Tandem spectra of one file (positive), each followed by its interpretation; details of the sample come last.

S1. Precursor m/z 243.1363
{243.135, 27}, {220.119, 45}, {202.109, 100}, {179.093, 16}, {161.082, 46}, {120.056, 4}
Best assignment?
Composition C12H15N6+; not identified further. Another ion of the same compound would help confirm this. Confidence 0.98. tR 83.3 min.
Fragment ions: 243.135 precursor | 202.109 C10H12N5+ loss of C2H3N | 161.082 C8H9N4+ loss of C4H6N2 | 120.056 C6H6N3+ loss of C6H9N3

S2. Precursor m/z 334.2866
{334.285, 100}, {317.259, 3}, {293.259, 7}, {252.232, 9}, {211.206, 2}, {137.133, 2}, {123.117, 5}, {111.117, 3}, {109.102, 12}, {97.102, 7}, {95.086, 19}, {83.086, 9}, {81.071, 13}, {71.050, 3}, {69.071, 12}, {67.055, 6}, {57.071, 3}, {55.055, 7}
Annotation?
Tentative composition C20H36N3O+. Confidence 0.68. tR 83.3 min.
Fragment ions: 334.285 precursor | 317.259 C20H33N2O+ loss of NH3 | 293.259 C18H33N2O+ loss of C2H3N | 252.232 C16H30NO+ loss of C4H6N2 | 211.206 C14H27O+ loss of C6H9N3 | 137.133 C10H17+ loss of C10H19N3O | 123.117 C9H15+ | 111.117 C8H15+ | 109.102 C8H13+ | 97.102 C7H13+ | 95.086 C7H11+ | 83.086 C6H11+ | 81.071 C6H9+ | 71.050 C4H7O+ | 69.071 C5H9+ | 67.055 C5H7+ | 57.071 C4H9+ | 55.055 C4H7+

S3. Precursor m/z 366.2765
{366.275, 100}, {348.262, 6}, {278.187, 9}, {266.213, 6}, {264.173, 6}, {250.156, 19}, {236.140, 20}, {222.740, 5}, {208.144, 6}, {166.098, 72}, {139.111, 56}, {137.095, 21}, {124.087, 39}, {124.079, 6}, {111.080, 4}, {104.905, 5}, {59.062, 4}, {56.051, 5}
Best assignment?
Tentative composition C20H36N3O3+. Confidence 0.51. tR 83.3 min.
Fragment ions: 366.275 precursor | 278.187 C15H24N3O2+ loss of C5H12O | 266.213 C16H28NO2+ loss of C4H8N2O | 250.156 C13H20N3O2+ loss of C7H16O | 236.140 C12H18N3O2+ loss of C8H18O | 208.144 C11H18N3O+ loss of C9H18O2 | 166.098 C8H12N3O+ | 137.095 C7H11N3+• | 124.087 C6H10N3+ | 111.080 C7H11O+ | 56.051 C3H6N+

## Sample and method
Source: Streptomyces coelicolor
Mass spectrometer: Diones UltiMate 3000
Study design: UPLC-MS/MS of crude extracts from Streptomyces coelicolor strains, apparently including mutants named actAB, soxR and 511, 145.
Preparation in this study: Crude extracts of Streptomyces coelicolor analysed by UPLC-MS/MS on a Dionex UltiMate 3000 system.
Dataset: Streptomyces data August 2019
Accession: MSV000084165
